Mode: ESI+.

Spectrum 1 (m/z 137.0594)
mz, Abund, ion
137.060, 100, C8H9O2+ precursor
81.070, 12, C6H9+
109.065, 10, C7H9O+
95.086, 10, 
110.060, 8, 
91.055, 8, C7H7+
122.036, 7, C7H6O2+•
93.070, 7, C7H9+
118.065, 4, 
67.055, 4, C5H7+
96.045, 3, 
94.041, 3, C6H6O+•
79.055, 3, C6H7+
109.101, 3, 
120.044, 2, 
119.049, 2, C8H7O+
92.058, 2, 
119.085, 1, 
ID: Composition C8H9O2+; not identified further. May be an in-source fragment. tR 671 s.

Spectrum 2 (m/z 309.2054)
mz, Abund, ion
81.070, 100, C6H9+
99.081, 90, C6H11O+
291.196, 81, C18H27O3+
95.086, 80, C7H11+
273.185, 71, C18H25O2+
281.224, 70, 
119.086, 65, C9H11+
193.123, 63, C12H17O2+
107.086, 62, C8H11+
93.070, 61, C7H9+
109.101, 58, C8H13+
145.101, 57, C11H13+
121.101, 56, C9H13+
147.117, 52, C11H15+
123.080, 47, C8H11O+
105.070, 45, C8H9+
251.180, 45, 
133.101, 45, C10H13+
ID: Composition C18H29O4+; not identified further. tR 671 s.

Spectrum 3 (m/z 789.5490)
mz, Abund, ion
341.247, 100, C23H33O2+
359.257, 21, C23H35O3+
323.236, 21, C23H31O+
159.117, 12, C12H15+
281.226, 8, C21H29+
313.252, 7, C22H33O+
161.132, 7, C12H17+
147.116, 5, C11H15+
305.226, 5, C23H29+
299.236, 5, C21H31O+
295.241, 5, C22H31+
173.132, 4, C13H17+
329.247, 4, C22H33O2+
193.122, 3, 
109.101, 3, 
179.106, 3, 
199.148, 3, 
175.148, 2, 
ID: Composition C46H77O10+; not identified further. Class: Steroids and steroid derivatives. tR 672 s.
Chance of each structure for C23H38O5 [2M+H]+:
  Norcholic acid, CC(CC(=O)O)C1CCC2C3C(O)CC4CC(O)CCC4(C)C3CC(O)C12C: 0.30
  Noravicholic acid, CC(CC(=O)O)C1C(O)CC2C3C(O)CC4CC(O)CCC4(C)C3CCC21C: 0.16
  none of these: 0.54

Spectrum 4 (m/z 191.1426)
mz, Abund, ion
191.142, 100, C13H19O+ precursor
145.101, 95, C11H13+
108.904, 82, 
131.085, 80, C10H11+
173.132, 69, C13H17+
149.931, 51, 
135.080, 49, C9H11O+
109.101, 44, C8H13+
109.065, 32, C7H9O+
167.941, 30, 
105.963, 28, 
173.096, 28, 
150.027, 27, 
163.075, 24, 
147.117, 20, C11H15+
117.070, 17, C9H9+
107.086, 17, C8H11+
149.096, 17, C10H13O+
ID: Composition C13H19O+; not identified further. tR 673 s.
Chance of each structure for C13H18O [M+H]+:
  10-Isopropenyl-3,7-cyclodecadien-1-one, C=C(C)C1CC=CCCC=CCC1=O: 0.22
  1,4,4,7a-tetramethyl-1,4,5,7a-tetrahydro-2H-inden-2-one, CC1C(=O)C=C2C(C)(C)CC=CC21C: 0.09
  Megastigmatrienone, C=CC=CC1C(C)=CC(=O)CC1(C)C: 0.08
  none of these: 0.61

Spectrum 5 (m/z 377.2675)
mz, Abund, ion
341.247, 100, C23H33O2+
159.117, 30, C12H15+
323.236, 29, C23H31O+
359.258, 20, C23H35O3+
299.236, 15, C21H31O+
161.132, 13, C12H17+
281.226, 12, C21H29+
199.148, 9, C15H19+
173.132, 9, C13H17+
147.117, 9, C11H15+
105.070, 9, C8H9+
133.101, 9, C10H13+
305.226, 8, C23H29+
107.086, 7, C8H11+
109.101, 7, C8H13+
145.101, 7, C11H13+
135.117, 6, C10H15+
121.101, 6, C9H13+
ID: Composition C23H37O4+; not identified further. Class: Steroids and steroid derivatives. tR 673 s.

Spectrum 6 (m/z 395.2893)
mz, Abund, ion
70.066, 100, C4H8N+
377.279, 49, C22H37N2O3+
395.291, 40, C22H39N2O4+ precursor
330.242, 30, C21H32NO2+
359.269, 28, C22H35N2O2+
87.092, 24, C4H11N2+
348.252, 17, C21H34NO3+
88.076, 16, C4H10NO+
378.262, 12, 
95.086, 11, C7H11+
312.232, 11, C21H30NO+
245.189, 10, C17H25O+
169.097, 10, C8H13N2O2+
360.251, 10, 
221.190, 9, C15H25O+
182.081, 8, C9H12NO3+
109.101, 8, C8H13+
81.070, 7, C6H9+
ID: Composition C22H39N2O4+; not identified further. tR 673 s.

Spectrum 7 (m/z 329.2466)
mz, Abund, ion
329.247, 100, C22H33O2+ precursor
161.132, 96, C12H17+
147.117, 80, C11H15+
149.132, 57, C11H17+
135.117, 50, C10H15+
121.101, 41, C9H13+
109.101, 27, C8H13+
181.122, 24, C11H17O2+
269.226, 23, C20H29+
107.086, 17, C8H11+
95.086, 16, C7H11+
163.148, 14, C12H19+
311.237, 14, C22H31O+
179.106, 12, C11H15O2+
193.122, 12, C12H17O2+
167.106, 10, C10H15O2+
175.148, 10, C13H19+
163.111, 10, C11H15O+
ID: Composition C22H33O2+; not identified further. tR 673 s.

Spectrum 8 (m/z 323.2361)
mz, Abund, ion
323.236, 100, C23H31O+ precursor
305.226, 31, C23H29+
279.210, 12, C21H27+
159.117, 11, C12H15+
213.127, 7, C15H17O+
295.241, 6, 
249.164, 6, C19H21+
281.226, 6, C21H29+
227.142, 5, C16H19O+
185.132, 5, C14H17+
81.070, 5, C6H9+
95.086, 5, C7H11+
109.101, 4, C8H13+
241.158, 4, C17H21O+
211.148, 4, C16H19+
263.179, 4, C20H23+
199.148, 4, C15H19+
197.132, 4, C15H17+
ID: Best ion formula, uncertain: C23H31O+. May be an in-source fragment of scan 3. tR 674 s.

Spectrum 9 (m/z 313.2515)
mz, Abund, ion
295.242, 100, C22H31+
313.251, 80, C22H33O+ precursor
109.103, 16, 
185.132, 16, C14H17+
199.148, 14, C15H19+
135.117, 14, C10H15+
149.132, 13, C11H17+
95.087, 12, 
147.117, 12, C11H15+
161.132, 12, C12H17+
133.101, 10, C10H13+
159.117, 9, C12H15+
187.148, 8, C14H19+
81.071, 8, 
203.143, 8, C14H19O+
121.101, 7, C9H13+
213.163, 6, C16H21+
137.060, 6, 
ID: Composition C22H33O+; not identified further. tR 674 s.
Chance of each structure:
  CC12CCC(O)CC1CCC1C2CCC23C(=O)CCCC2CCC13 as [M+H-H2O]+: 0.07
  C=C(C)C1CCC2C3CCC4CC(O)CCC4(C)C3CC(=O)C12C as [M+H-H2O]+: 0.07
  C=C1CC2C3CCC4CCCCC4(C)C3CCC2(C)C1(O)C(C)=O as [M+H-H2O]+: 0.05
  CC(C)=C1CC2C3CC=C4CCCCC4(C)C3CCC2(C)C1=O as [M+H]+: 0.04
  CC12CCC3C(CCC4CC(O)CCC43C)C1C(C1CC1)CC2=O as [M+H-H2O]+: 0.04
  none of these: 0.73

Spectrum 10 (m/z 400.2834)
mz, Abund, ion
341.247, 100, C23H33O2+
359.257, 25, C23H35O3+
323.236, 20, C23H31O+
159.117, 14, C12H15+
281.226, 11, C21H29+
161.132, 10, C12H17+
173.132, 6, C13H17+
305.226, 6, C23H29+
147.117, 6, C11H15+
193.122, 5, C12H17O2+
121.101, 5, C9H13+
199.148, 5, C15H19+
299.237, 4, C21H31O+
179.107, 4, 
145.101, 4, 
135.117, 3, 
295.242, 3, 
342.250, 3, 
ID: Best ion formula, uncertain: C25H38NO3+. tR 675 s.

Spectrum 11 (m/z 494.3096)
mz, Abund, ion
182.081, 100, C9H12NO3+
165.054, 82, C9H9O3+
136.076, 52, C8H10NO+
125.096, 37, C8H13O+
189.112, 34, C9H17O4+
173.117, 32, C9H17O3+
97.101, 21, C7H13+
109.101, 20, C8H13+
206.102, 14, C8H16NO5+
107.086, 14, C8H11+
412.284, 13, C26H38NO3+
277.215, 13, 
81.070, 12, C6H9+
394.273, 12, 
83.086, 10, C6H11+
395.260, 10, 
54.932, 10, 
67.055, 10, C5H7+
ID: C27H44NO7+; most likely C27H43NO7 as [M+H]+. No structure assigned. Class: Carboxylic acids and derivatives. tR 675 s.

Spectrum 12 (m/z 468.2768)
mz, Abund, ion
325.252, 100, C23H33O+
450.266, 85, C25H40NO4S+
283.242, 84, C21H31+
126.022, 74, C2H8NO3S+
201.164, 61, C15H21+
307.242, 45, C23H31+
175.148, 32, C13H19+
161.132, 23, C12H17+
215.179, 20, C16H23+
121.101, 19, C9H13+
135.117, 19, C10H15+
288.126, 19, C13H22NO4S+
149.132, 16, C11H17+
147.117, 16, C11H15+
274.111, 15, C12H20NO4S+
163.148, 12, C12H19+
107.086, 11, C8H11+
243.174, 11, C17H23O+
ID: Level 2: C25H43NO6S | [M+H-H2O]+ | CC(CC(=O)NCCS(=O)(=O)O)C1CCC2C3C(O)CC4CC(O)CCC4(C)C3CCC12C. tR 678 s.

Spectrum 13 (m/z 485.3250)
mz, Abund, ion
175.148, 100, C13H19+
173.133, 77, C13H17+
159.117, 68, C12H15+
411.288, 58, 
187.148, 55, C14H19+
201.164, 54, C15H21+
95.086, 53, C7H11+
161.133, 52, C12H17+
215.143, 51, C15H19O+
450.268, 50, 
145.101, 47, C11H13+
111.081, 43, C7H11O+
147.117, 42, C11H15+
119.085, 42, C9H11+
109.065, 41, C7H9O+
107.086, 39, C8H11+
199.148, 39, C15H19+
325.251, 38, 
ID: Composition C30H45O5+; not identified further. tR 678 s.

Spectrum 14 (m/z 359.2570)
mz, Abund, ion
341.247, 100, C23H33O2+
323.236, 24, 
281.226, 18, C21H29+
159.117, 17, C12H15+
161.132, 14, C12H17+
199.148, 13, C15H19+
233.153, 13, C15H21O2+
107.086, 12, C8H11+
147.116, 12, C11H15+
359.257, 11, C23H35O3+ precursor
173.132, 10, C13H17+
171.117, 10, C13H15+
121.101, 9, C9H13+
213.163, 9, C16H21+
185.132, 8, C14H17+
145.101, 8, C11H13+
305.226, 7, C23H29+
231.138, 7, C15H19O2+
ID: Composition C23H35O3+; not identified further. Class: Steroids and steroid derivatives. tR 679 s.

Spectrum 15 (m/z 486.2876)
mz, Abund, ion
450.267, 100, C25H40NO4S+
325.252, 81, C23H33O+
283.241, 63, C21H31+
126.022, 49, C2H8NO3S+
201.164, 40, C15H21+
307.241, 32, C23H31+
175.148, 28, C13H19+
486.288, 28, C25H44NO6S+ precursor
161.132, 15, C12H17+
288.125, 13, 
81.070, 12, 
149.133, 11, C11H17+
147.116, 11, C11H15+
121.101, 10, C9H13+
445.257, 10, 
135.117, 10, C10H15+
215.179, 10, C16H23+
109.065, 10, 
ID: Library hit: CC(CC(=O)NCCS(=O)(=O)O)C1CCC2C3C(O)CC4CC(O)CCC4(C)C3CCC12C; C25H43NO6S; [M+H]+. tR 680 s.

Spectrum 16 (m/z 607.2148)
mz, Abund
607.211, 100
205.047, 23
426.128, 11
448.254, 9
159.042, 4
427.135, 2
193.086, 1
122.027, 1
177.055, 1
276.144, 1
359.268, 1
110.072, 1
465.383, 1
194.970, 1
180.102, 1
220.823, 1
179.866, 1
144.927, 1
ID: No annotation. tR 681 s.

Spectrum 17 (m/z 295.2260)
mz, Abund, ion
277.217, 100, C18H29O2+
99.081, 81, C6H11O+
151.112, 72, C10H15O+
71.086, 71, C5H11+
81.070, 61, C6H9+
95.086, 57, C7H11+
107.086, 54, C8H11+
125.096, 53, C8H13O+
67.055, 53, C5H7+
135.117, 50, C10H15+
109.101, 50, C8H13+
93.070, 47, C7H9+
147.117, 46, C11H15+
121.101, 43, C9H13+
97.101, 40, C7H13+
83.086, 39, C6H11+
161.132, 35, C12H17+
133.101, 35, C10H13+
ID: Composition C18H31O3+; not identified further. tR 683 s.

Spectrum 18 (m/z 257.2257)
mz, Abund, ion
257.226, 100, C19H29+ precursor
175.148, 35, C13H19+
161.132, 31, C12H17+
147.117, 23, C11H15+
95.086, 22, C7H11+
135.117, 20, C10H15+
197.132, 20, 
121.101, 17, C9H13+
149.132, 17, C11H17+
81.070, 16, C6H9+
109.101, 14, C8H13+
201.164, 11, C15H21+
107.086, 10, C8H11+
133.101, 10, C10H13+
83.086, 10, C6H11+
163.148, 9, C12H19+
93.070, 8, C7H9+
69.070, 6, C5H9+
ID: Composition C19H29+; not identified further. Class: Steroids and steroid derivatives. tR 684 s.
Chance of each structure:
  Androstane-3,17-diol, CC12CCC3C(CCC4CC(O)CCC43C)C1CCC2O as [M+H-2H2O]+: 0.08
  CC12CCCC1C1CC=C3CC(O)CCC3(C)C1CC2 as [M+H-H2O]+: 0.08
  CC12CCCC=C1CCC1C2CCC2(C)C(O)CCC12 as [M+H-H2O]+: 0.08
  none of these: 0.76

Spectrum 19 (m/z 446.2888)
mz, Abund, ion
76.040, 100, C2H6NO2+
335.237, 87, C24H31O+
152.057, 57, 
353.247, 45, C24H33O2+
70.066, 29, C4H8N+
317.227, 29, C24H29+
159.117, 25, C12H15+
158.081, 23, C7H12NO3+
405.263, 21, C24H37O5+
307.242, 21, C23H31+
410.269, 20, C26H36NO3+
95.086, 18, C7H11+
97.065, 16, C6H9O+
177.128, 16, C12H17O+
147.117, 15, C11H15+
157.101, 15, C12H13+
85.065, 15, C5H9O+
136.062, 14, 
ID: Composition C26H40NO5+; not identified further. Class: Steroids and steroid derivatives. tR 684 s.
Chance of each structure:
  CC(CCC(=O)NCC(=O)O)C1CCC2C3C(=O)C=C4CC(O)CCC4(C)C3CCC12C as [M+H]+: 0.33
  CC(CCC(=O)NCC(=O)O)C1CCC2C3C(=O)C(O)C4CC(O)CCC4(C)C3CCC12C as [M+H-H2O]+ (in silico): 0.03
  none of these: 0.64

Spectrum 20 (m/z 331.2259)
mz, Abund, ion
331.226, 100, C21H31O3+ precursor
313.216, 99, C21H29O2+
161.132, 78, C12H17+
231.138, 58, C15H19O2+
175.148, 45, C13H19+
267.210, 42, 
135.117, 39, C10H15+
151.075, 38, C9H11O2+
149.132, 35, C11H17+
83.086, 34, 
147.117, 33, C11H15+
255.210, 29, 
121.101, 27, C9H13+
81.070, 27, 
95.086, 25, C7H11+
249.148, 25, 
109.101, 25, C8H13+
295.204, 25, 
ID: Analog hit: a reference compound | CC(CC(=O)O)C1CCC2C3CC(O)C4CC(O)CCC4(C)C3CCC12C | [M+H-H2O]+ | delta -30.0470 | -C2H6. Ion formula C21H31O3+. The link is tentative. tR 685 s.

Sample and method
Species: Mus musculus
Study design: Study of the effect of hyperoside (hyperin) on lipid metabolism in high-fat diet fed mice, using a multi-omics strategy including metabolomics, transcriptomics and gut flora analysis.
Treatment: high-fat diet
Study: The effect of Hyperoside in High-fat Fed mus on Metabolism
Tags: hyperin, intestinal flora, transcriptomics, metabolomics
Repository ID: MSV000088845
